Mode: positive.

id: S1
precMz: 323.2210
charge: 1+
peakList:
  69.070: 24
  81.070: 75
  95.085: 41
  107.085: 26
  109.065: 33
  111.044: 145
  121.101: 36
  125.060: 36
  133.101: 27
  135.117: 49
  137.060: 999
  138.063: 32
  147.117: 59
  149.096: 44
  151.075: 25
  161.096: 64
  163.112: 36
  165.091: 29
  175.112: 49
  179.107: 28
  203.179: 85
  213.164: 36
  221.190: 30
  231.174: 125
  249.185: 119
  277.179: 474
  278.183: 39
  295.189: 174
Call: Likely formula C19H30O4 ([M+H]+, ion C19H31O4+). Retention 4.3 min.
Annotated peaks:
  81.070 = C6H9+
  95.085 = C7H11+
  111.044 = C6H7O2+
  135.117 = C10H15+
  137.060 = C8H9O2+
  147.117 = C11H15+
  149.096 = C10H13O+
  161.096 = C11H13O+
  175.112 = C12H15O+
  203.179 = C15H23+
  231.174 = C16H23O+ (loss of C3H8O3)
  249.185 = C16H25O2+ (loss of C3H6O2)
  277.179 = C17H25O3+ (loss of C2H6O)
  295.189 = C17H27O4+ (loss of C2H4)

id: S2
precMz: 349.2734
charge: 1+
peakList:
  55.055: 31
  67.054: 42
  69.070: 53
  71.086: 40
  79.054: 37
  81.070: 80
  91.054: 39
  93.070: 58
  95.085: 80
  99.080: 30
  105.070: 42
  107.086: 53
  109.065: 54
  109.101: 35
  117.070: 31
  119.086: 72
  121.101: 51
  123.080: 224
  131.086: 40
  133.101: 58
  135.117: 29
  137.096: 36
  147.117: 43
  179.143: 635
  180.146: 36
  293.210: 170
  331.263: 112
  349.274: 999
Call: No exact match. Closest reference: FA 18:3;O ([M+H]+ 295.2268), shifted by +54.0470 (+C4H6). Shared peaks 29, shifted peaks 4. Ion C22H37O3+, neutral C22H36O3. The formula is firmer than the structure. Retention 4.4 min.
Annotated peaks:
  55.055 = C4H7+
  67.054 = C5H7+
  69.070 = C5H9+
  71.086 = C5H11+
  79.054 = C6H7+
  81.070 = C6H9+
  91.054 = C7H7+
  93.070 = C7H9+
  95.085 = C7H11+
  99.080 = C6H11O+
  105.070 = C8H9+
  107.086 = C8H11+
  109.065 = C7H9O+
  109.101 = C8H13+
  119.086 = C9H11+
  121.101 = C9H13+
  131.086 = C10H11+
  133.101 = C10H13+
  135.117 = C10H15+
  137.096 = C9H13O+
  147.117 = C11H15+
  179.143 = C12H19O+
  331.263 = C22H35O2+ (loss of H2O)
  349.274 = precursor

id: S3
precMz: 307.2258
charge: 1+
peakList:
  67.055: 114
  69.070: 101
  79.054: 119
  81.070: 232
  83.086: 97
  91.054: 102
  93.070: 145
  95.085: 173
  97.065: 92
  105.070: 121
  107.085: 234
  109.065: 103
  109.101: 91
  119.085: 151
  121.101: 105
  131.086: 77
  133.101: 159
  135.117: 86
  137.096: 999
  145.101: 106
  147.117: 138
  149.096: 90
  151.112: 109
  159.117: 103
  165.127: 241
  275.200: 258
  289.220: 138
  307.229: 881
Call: No confident match or formula. Retention 4.2 min.

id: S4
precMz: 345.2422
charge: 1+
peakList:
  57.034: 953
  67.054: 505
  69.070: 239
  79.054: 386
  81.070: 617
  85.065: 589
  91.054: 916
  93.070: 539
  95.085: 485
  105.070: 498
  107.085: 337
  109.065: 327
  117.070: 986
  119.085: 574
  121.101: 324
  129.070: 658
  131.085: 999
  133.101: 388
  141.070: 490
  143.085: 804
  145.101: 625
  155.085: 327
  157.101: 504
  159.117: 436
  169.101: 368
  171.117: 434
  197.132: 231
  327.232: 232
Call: Composition C22H33O3+; not identified further. Retention 4.6 min.
Annotated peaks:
  57.034 = C3H5O+
  67.054 = C5H7+
  69.070 = C5H9+
  79.054 = C6H7+
  81.070 = C6H9+
  85.065 = C5H9O+
  91.054 = C7H7+
  93.070 = C7H9+
  95.085 = C7H11+
  105.070 = C8H9+
  107.085 = C8H11+
  109.065 = C7H9O+
  117.070 = C9H9+
  119.085 = C9H11+
  121.101 = C9H13+
  129.070 = C10H9+
  131.085 = C10H11+
  133.101 = C10H13+
  141.070 = C11H9+
  143.085 = C11H11+
  145.101 = C11H13+
  155.085 = C12H11+
  157.101 = C12H13+
  159.117 = C12H15+
  169.101 = C13H13+
  171.117 = C13H15+
  197.132 = C15H17+
  327.232 = C22H31O2+ (loss of H2O)

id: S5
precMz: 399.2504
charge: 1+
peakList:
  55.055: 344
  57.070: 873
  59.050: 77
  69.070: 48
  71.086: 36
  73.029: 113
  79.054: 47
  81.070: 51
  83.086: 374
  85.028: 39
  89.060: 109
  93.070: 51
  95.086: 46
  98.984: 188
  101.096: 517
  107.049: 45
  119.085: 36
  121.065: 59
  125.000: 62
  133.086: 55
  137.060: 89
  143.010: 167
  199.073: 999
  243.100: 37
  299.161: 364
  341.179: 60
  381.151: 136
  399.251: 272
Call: Best structure, with high confidence: Tri(butoxyethyl)phosphate, CCCCOCCOP(=O)(OCCOCCCC)OCCOCCCC (C18H39O7P, [M+H]+). Retention 4.5 min.
Structure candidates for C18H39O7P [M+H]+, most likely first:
  Tri(butoxyethyl)phosphate, CCCCOCCOP(=O)(OCCOCCCC)OCCOCCCC: 94%
  something else: 6%
Annotated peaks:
  55.055 = C4H7+
  57.070 = C4H9+ from *CCCC
  59.050 = C3H7O+
  69.070 = C5H9+
  73.029 = C3H5O2+
  79.054 = C6H7+
  81.070 = C6H9+
  83.086 = C6H11+
  89.060 = C4H9O2+
  93.070 = C7H9+
  95.086 = C7H11+
  98.984 = H4O4P+
  101.096 = C6H13O+ from *CCOCCCC
  107.049 = C7H7O+
  121.065 = C8H9O+
  125.000 = C2H6O4P+
  133.086 = C6H13O3+
  137.060 = C8H9O2+
  143.010 = C2H8O5P+
  199.073 = C6H16O5P+
  299.161 = C12H28O6P+ from *OP(=O)(OCCOCCCC)OCCOCCCC
  399.251 = precursor

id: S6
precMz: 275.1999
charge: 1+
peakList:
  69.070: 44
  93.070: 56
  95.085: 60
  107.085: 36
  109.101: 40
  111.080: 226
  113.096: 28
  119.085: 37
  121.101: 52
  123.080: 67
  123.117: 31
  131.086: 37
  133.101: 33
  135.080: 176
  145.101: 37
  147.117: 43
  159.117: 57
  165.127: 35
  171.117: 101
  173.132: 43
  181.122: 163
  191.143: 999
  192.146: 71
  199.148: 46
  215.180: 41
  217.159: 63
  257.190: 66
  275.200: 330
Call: Composition C18H27O2+; not identified further. Retention 4.6 min.
Annotated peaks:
  69.070 = C5H9+
  93.070 = C7H9+
  95.085 = C7H11+
  111.080 = C7H11O+
  121.101 = C9H13+
  123.080 = C8H11O+
  135.080 = C9H11O+
  147.117 = C11H15+
  159.117 = C12H15+
  171.117 = C13H15+
  173.132 = C13H17+
  181.122 = C11H17O2+ (loss of C7H10)
  191.143 = C13H19O+ (loss of C5H8O)
  199.148 = C15H19+ (loss of C3H8O2)
  215.180 = C16H23+ (loss of C2H4O2)
  217.159 = C15H21O+ (loss of C3H6O)
  257.190 = C18H25O+ (loss of H2O)
  275.200 = precursor

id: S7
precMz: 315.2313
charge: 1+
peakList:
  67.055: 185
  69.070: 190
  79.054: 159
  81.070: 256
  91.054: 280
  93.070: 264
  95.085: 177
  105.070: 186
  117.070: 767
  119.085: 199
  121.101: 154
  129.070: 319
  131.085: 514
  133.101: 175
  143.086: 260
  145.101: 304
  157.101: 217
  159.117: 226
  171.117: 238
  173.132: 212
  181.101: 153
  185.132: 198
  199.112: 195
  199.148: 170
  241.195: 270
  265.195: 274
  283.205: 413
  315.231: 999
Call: Composition C21H31O2+; not identified further. Retention 4.7 min.
Annotated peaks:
  67.055 = C5H7+
  69.070 = C5H9+
  79.054 = C6H7+
  81.070 = C6H9+
  91.054 = C7H7+
  93.070 = C7H9+
  95.085 = C7H11+
  105.070 = C8H9+
  117.070 = C9H9+
  119.085 = C9H11+
  121.101 = C9H13+
  129.070 = C10H9+
  131.085 = C10H11+
  133.101 = C10H13+
  143.086 = C11H11+
  145.101 = C11H13+
  157.101 = C12H13+
  159.117 = C12H15+
  171.117 = C13H15+
  173.132 = C13H17+
  185.132 = C14H17+
  199.112 = C14H15O+
  199.148 = C15H19+
  241.195 = C18H25+ (loss of C3H6O2)
  265.195 = C20H25+ (loss of CH6O2)
  283.205 = C20H27O+ (loss of CH4O)
  315.231 = precursor

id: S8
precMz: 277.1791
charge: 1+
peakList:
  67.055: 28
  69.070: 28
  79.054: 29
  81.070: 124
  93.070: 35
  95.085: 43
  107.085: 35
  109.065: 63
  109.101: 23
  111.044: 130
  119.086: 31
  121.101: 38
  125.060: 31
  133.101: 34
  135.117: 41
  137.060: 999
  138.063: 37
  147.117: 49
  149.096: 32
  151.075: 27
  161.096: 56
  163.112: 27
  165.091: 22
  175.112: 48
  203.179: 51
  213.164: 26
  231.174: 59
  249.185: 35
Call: Composition C17H25O3+; not identified further. Retention 4.2 min.
Annotated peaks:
  81.070 = C6H9+
  95.085 = C7H11+
  109.065 = C7H9O+
  111.044 = C6H7O2+
  135.117 = C10H15+
  137.060 = C8H9O2+
  147.117 = C11H15+
  161.096 = C11H13O+
  175.112 = C12H15O+
  203.179 = C15H23+ (loss of C2H2O3)
  231.174 = C16H23O+ (loss of CH2O2)

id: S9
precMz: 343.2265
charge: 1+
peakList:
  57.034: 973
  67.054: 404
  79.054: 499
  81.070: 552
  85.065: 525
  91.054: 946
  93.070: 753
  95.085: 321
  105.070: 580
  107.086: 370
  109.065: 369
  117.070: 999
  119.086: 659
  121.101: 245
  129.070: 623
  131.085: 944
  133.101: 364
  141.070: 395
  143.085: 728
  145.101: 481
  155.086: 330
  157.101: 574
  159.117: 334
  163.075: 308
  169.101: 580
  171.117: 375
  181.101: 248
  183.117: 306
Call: Composition C22H31O3+; not identified further. Retention 4.5 min.
Annotated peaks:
  57.034 = C3H5O+
  67.054 = C5H7+
  79.054 = C6H7+
  81.070 = C6H9+
  85.065 = C5H9O+
  91.054 = C7H7+
  93.070 = C7H9+
  95.085 = C7H11+
  105.070 = C8H9+
  107.086 = C8H11+
  109.065 = C7H9O+
  117.070 = C9H9+
  119.086 = C9H11+
  121.101 = C9H13+
  129.070 = C10H9+
  131.085 = C10H11+
  133.101 = C10H13+
  141.070 = C11H9+
  143.085 = C11H11+
  145.101 = C11H13+
  155.086 = C12H11+
  157.101 = C12H13+
  159.117 = C12H15+
  163.075 = C10H11O2+
  169.101 = C13H13+
  171.117 = C13H15+
  181.101 = C14H13+
  183.117 = C14H15+

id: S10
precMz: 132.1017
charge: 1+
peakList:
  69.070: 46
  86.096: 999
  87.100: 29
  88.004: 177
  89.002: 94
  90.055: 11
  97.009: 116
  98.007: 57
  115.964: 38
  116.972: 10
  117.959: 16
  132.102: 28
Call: Likely formula C6H13NO2 ([M+H]+, ion C6H14NO2+). Retention 4.7 min.
Structure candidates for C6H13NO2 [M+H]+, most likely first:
  Leucine, CC(C)CC(N)C(=O)O: 13%
  Isoleucine, CCC(C)C(N)C(=O)O: 6%
  Norleucine, CCCCC(N)C(=O)O: 4%
  something else: 77%
Annotated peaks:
  69.070 = C5H9+ (loss of CH5NO2)
  86.096 = C5H12N+ (loss of CH2O2)
  132.102 = precursor

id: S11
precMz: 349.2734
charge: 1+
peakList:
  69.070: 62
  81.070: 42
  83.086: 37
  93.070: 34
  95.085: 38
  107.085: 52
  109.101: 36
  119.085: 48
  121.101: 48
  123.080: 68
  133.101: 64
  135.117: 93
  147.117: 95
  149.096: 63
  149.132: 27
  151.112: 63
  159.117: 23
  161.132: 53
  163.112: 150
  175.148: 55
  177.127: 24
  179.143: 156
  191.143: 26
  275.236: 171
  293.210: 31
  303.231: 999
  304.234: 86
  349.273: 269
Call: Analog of 6-Oxocativic acid (CC1=CC(=O)C2C(C)(C)CCCC2(C)C1CCC(C)CC(=O)O); mass difference +28.0313, +C2H4. (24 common, 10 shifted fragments) So [M+H]+ of C22H36O3. The formula is firmer than the structure. Retention 4.7 min.
Annotated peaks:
  81.070 = C6H9+
  83.086 = C6H11+
  93.070 = C7H9+
  95.085 = C7H11+
  107.085 = C8H11+
  109.101 = C8H13+
  119.085 = C9H11+
  121.101 = C9H13+
  123.080 = C8H11O+
  133.101 = C10H13+
  135.117 = C10H15+
  147.117 = C11H15+
  149.096 = C10H13O+
  149.132 = C11H17+
  151.112 = C10H15O+
  159.117 = C12H15+
  161.132 = C12H17+
  163.112 = C11H15O+
  175.148 = C13H19+
  177.127 = C12H17O+
  179.143 = C12H19O+
  191.143 = C13H19O+
  275.236 = C19H31O+ (loss of C3H6O2)
  303.231 = C20H31O2+ (loss of C2H6O)
  349.273 = precursor

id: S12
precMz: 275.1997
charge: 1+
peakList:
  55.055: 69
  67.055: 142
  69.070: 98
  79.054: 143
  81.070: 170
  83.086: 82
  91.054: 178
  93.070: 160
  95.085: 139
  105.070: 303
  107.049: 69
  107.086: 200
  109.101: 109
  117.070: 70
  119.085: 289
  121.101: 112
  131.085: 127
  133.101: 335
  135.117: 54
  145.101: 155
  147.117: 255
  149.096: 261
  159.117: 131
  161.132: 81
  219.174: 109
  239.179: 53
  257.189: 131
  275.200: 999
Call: Composition C18H27O2+; not identified further. Retention 4.3 min.
Annotated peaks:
  55.055 = C4H7+
  67.055 = C5H7+
  69.070 = C5H9+
  79.054 = C6H7+
  81.070 = C6H9+
  83.086 = C6H11+
  91.054 = C7H7+
  93.070 = C7H9+
  95.085 = C7H11+
  105.070 = C8H9+
  107.049 = C7H7O+
  107.086 = C8H11+
  109.101 = C8H13+
  117.070 = C9H9+
  119.085 = C9H11+
  121.101 = C9H13+
  131.085 = C10H11+
  133.101 = C10H13+
  135.117 = C10H15+
  145.101 = C11H13+
  147.117 = C11H15+
  149.096 = C10H13O+
  159.117 = C12H15+
  161.132 = C12H17+
  219.174 = C15H23O+ (loss of C3H4O)
  239.179 = C18H23+ (loss of 2 H2O)
  257.189 = C18H25O+ (loss of H2O)
  275.200 = precursor

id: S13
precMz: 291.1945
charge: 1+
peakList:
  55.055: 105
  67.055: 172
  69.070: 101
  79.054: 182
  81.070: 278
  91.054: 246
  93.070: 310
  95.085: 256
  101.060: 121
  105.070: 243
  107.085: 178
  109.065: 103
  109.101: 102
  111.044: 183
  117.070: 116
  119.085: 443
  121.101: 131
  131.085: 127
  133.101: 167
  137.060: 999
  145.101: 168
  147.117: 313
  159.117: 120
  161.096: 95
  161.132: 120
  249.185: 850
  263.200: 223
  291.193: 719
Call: Unknown. Retention 4.2 min.

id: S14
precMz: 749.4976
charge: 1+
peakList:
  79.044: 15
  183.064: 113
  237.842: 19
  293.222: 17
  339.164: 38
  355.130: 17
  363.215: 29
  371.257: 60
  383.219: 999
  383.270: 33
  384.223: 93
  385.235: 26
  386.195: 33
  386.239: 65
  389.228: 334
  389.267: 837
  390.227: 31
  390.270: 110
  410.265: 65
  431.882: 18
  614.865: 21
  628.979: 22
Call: Unknown. Retention 4.2 min.

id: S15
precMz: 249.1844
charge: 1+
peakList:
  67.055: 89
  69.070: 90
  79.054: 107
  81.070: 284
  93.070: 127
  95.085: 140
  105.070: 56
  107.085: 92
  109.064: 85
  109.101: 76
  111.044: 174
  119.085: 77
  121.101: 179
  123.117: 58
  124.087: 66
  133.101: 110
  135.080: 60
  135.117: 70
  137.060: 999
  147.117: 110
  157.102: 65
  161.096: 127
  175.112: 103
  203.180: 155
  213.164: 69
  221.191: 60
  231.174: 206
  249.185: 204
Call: Composition C16H25O2+; not identified further. Retention 4.3 min.
Annotated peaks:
  67.055 = C5H7+
  69.070 = C5H9+
  79.054 = C6H7+
  81.070 = C6H9+
  93.070 = C7H9+
  95.085 = C7H11+
  105.070 = C8H9+
  107.085 = C8H11+
  109.064 = C7H9O+
  109.101 = C8H13+
  111.044 = C6H7O2+
  119.085 = C9H11+
  121.101 = C9H13+
  123.117 = C9H15+
  133.101 = C10H13+
  135.080 = C9H11O+
  135.117 = C10H15+
  137.060 = C8H9O2+
  147.117 = C11H15+
  161.096 = C11H13O+ (loss of C5H12O)
  175.112 = C12H15O+ (loss of C4H10O)
  203.180 = C15H23+ (loss of CH2O2)
  213.164 = C16H21+ (loss of 2 H2O)
  221.191 = C15H25O+ (loss of CO)
  231.174 = C16H23O+ (loss of H2O)
  249.185 = precursor

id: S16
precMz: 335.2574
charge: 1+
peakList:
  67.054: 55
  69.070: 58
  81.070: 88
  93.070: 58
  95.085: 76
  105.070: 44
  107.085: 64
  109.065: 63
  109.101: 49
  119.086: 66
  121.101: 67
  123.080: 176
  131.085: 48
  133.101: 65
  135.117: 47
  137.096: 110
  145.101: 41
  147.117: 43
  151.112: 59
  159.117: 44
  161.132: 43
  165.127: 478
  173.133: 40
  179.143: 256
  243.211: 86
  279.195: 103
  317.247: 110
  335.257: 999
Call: Level 3: related to FA 18:4 ethyl ester, with +CH2O (+30.0106 Da). 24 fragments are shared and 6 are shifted. Ion C21H35O3+, neutral C21H34O3. The scaffold is a hypothesis. Retention 4.6 min.
Annotated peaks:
  67.054 = C5H7+
  69.070 = C5H9+
  81.070 = C6H9+
  93.070 = C7H9+
  95.085 = C7H11+
  105.070 = C8H9+
  107.085 = C8H11+
  109.065 = C7H9O+
  109.101 = C8H13+
  119.086 = C9H11+
  121.101 = C9H13+
  123.080 = C8H11O+
  131.085 = C10H11+
  133.101 = C10H13+
  135.117 = C10H15+
  137.096 = C9H13O+
  145.101 = C11H13+
  147.117 = C11H15+
  151.112 = C10H15O+
  159.117 = C12H15+
  161.132 = C12H17+
  165.127 = C11H17O+
  173.133 = C13H17+
  179.143 = C12H19O+
  335.257 = precursor

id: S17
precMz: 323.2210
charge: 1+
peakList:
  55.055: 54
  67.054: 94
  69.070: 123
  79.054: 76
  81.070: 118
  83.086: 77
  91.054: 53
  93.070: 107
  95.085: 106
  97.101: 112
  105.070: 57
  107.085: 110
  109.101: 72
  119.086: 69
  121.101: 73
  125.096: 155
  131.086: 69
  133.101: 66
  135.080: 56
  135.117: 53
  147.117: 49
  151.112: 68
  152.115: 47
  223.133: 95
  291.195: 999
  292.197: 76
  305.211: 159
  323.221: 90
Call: Composition C19H31O4+; not identified further. Retention 4.6 min.
Annotated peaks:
  55.055 = C4H7+
  67.054 = C5H7+
  69.070 = C5H9+
  79.054 = C6H7+
  81.070 = C6H9+
  83.086 = C6H11+
  91.054 = C7H7+
  93.070 = C7H9+
  95.085 = C7H11+
  97.101 = C7H13+
  105.070 = C8H9+
  107.085 = C8H11+
  109.101 = C8H13+
  119.086 = C9H11+
  121.101 = C9H13+
  125.096 = C8H13O+
  131.086 = C10H11+
  133.101 = C10H13+
  135.080 = C9H11O+
  135.117 = C10H15+
  147.117 = C11H15+
  151.112 = C10H15O+
  223.133 = C13H19O3+
  291.195 = C18H27O3+ (loss of CH4O)
  305.211 = C19H29O3+ (loss of H2O)
  323.221 = precursor

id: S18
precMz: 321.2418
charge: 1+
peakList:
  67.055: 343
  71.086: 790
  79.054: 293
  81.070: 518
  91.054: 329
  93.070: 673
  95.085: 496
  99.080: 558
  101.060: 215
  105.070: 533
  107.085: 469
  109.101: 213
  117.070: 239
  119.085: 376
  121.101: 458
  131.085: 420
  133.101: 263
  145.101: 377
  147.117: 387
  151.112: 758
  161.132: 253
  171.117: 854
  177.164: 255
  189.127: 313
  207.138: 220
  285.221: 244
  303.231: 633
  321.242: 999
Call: Composition C20H33O3+; not identified further. Retention 4.7 min.
Annotated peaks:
  67.055 = C5H7+
  71.086 = C5H11+
  79.054 = C6H7+
  81.070 = C6H9+
  91.054 = C7H7+
  93.070 = C7H9+
  95.085 = C7H11+
  99.080 = C6H11O+
  101.060 = C5H9O2+
  105.070 = C8H9+
  107.085 = C8H11+
  109.101 = C8H13+
  117.070 = C9H9+
  119.085 = C9H11+
  121.101 = C9H13+
  131.085 = C10H11+
  133.101 = C10H13+
  145.101 = C11H13+
  147.117 = C11H15+
  151.112 = C10H15O+
  161.132 = C12H17+
  171.117 = C13H15+
  177.164 = C13H21+
  189.127 = C13H17O+
  207.138 = C13H19O2+
  285.221 = C20H29O+ (loss of 2 H2O)
  303.231 = C20H31O2+ (loss of H2O)
  321.242 = precursor

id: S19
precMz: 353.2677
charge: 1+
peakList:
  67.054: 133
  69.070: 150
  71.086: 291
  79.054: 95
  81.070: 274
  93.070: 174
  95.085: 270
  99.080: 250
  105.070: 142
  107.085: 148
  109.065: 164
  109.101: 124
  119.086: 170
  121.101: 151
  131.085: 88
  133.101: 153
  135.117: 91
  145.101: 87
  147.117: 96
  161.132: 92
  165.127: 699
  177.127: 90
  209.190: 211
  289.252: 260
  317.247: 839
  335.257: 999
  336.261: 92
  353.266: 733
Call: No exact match. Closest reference: FA 18:2;O3 ([M+H-H2O]+ 311.2217), shifted by +42.0470 (+C3H6). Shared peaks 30, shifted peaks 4. Ion formula C21H37O4+. The formula is firmer than the structure. Retention 4.6 min.
Annotated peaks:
  67.054 = C5H7+
  69.070 = C5H9+
  79.054 = C6H7+
  81.070 = C6H9+
  93.070 = C7H9+
  95.085 = C7H11+
  105.070 = C8H9+
  107.085 = C8H11+
  109.065 = C7H9O+
  109.101 = C8H13+
  119.086 = C9H11+
  121.101 = C9H13+
  131.085 = C10H11+
  133.101 = C10H13+
  135.117 = C10H15+
  145.101 = C11H13+
  147.117 = C11H15+
  161.132 = C12H17+
  165.127 = C11H17O+
  177.127 = C12H17O+
  317.247 = C21H33O2+ (loss of 2 H2O)
  335.257 = C21H35O3+ (loss of H2O)
  353.266 = precursor

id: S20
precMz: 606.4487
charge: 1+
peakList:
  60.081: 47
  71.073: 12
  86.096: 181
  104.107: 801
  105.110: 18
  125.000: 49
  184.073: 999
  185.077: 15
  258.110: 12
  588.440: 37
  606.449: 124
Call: LPC 24:1, C32H64NO7P, [M+H]+; lysophosphatidylcholine by its class-specific fragments. Retention 4.7 min.
Annotated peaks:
  60.081 = C3H10N+
  86.096 = C5H12N+
  104.107 = C5H14NO+
  125.000 = C2H6O4P+
  184.073 = C5H15NO4P+
  606.449 = precursor

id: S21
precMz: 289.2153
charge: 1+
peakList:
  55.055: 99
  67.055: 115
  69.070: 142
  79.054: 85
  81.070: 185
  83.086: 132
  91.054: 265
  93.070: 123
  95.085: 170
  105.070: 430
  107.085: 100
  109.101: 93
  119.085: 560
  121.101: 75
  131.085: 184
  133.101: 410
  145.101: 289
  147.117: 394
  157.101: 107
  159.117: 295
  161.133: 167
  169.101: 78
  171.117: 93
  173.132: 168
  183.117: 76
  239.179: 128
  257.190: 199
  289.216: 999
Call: Composition C19H29O2+; not identified further. Retention 4.3 min.
Annotated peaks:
  55.055 = C4H7+
  67.055 = C5H7+
  69.070 = C5H9+
  79.054 = C6H7+
  81.070 = C6H9+
  83.086 = C6H11+
  91.054 = C7H7+
  93.070 = C7H9+
  95.085 = C7H11+
  105.070 = C8H9+
  107.085 = C8H11+
  109.101 = C8H13+
  119.085 = C9H11+
  121.101 = C9H13+
  131.085 = C10H11+
  133.101 = C10H13+
  145.101 = C11H13+
  147.117 = C11H15+
  157.101 = C12H13+
  159.117 = C12H15+
  161.133 = C12H17+
  171.117 = C13H15+
  173.132 = C13H17+
  239.179 = C18H23+ (loss of CH6O2)
  257.190 = C18H25O+ (loss of CH4O)
  289.216 = precursor

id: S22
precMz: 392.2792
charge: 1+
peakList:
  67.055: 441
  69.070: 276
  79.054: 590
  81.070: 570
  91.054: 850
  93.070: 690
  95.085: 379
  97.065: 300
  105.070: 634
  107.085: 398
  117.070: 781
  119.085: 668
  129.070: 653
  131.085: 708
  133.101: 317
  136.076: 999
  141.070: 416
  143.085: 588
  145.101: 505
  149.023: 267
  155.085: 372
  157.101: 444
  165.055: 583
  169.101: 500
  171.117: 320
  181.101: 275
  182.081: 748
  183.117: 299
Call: Composition C23H38NO4+; not identified further. Retention 4.6 min.
Annotated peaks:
  67.055 = C5H7+
  69.070 = C5H9+
  79.054 = C6H7+
  81.070 = C6H9+
  91.054 = C7H7+
  93.070 = C7H9+
  95.085 = C7H11+
  97.065 = C6H9O+
  105.070 = C8H9+
  107.085 = C8H11+
  117.070 = C9H9+
  119.085 = C9H11+
  129.070 = C10H9+
  131.085 = C10H11+
  133.101 = C10H13+
  141.070 = C11H9+
  143.085 = C11H11+
  145.101 = C11H13+
  149.023 = C8H5O3+
  155.085 = C12H11+
  157.101 = C12H13+
  165.055 = C9H9O3+
  169.101 = C13H13+
  171.117 = C13H15+
  181.101 = C14H13+
  182.081 = C9H12NO3+
  183.117 = C14H15+

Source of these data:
Source given for the study: environmental samples
Instrument: Q Exactive
Preparation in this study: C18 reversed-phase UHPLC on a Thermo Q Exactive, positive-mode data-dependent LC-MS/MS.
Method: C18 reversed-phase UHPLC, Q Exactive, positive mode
Project: EMP 500 Metabolomics
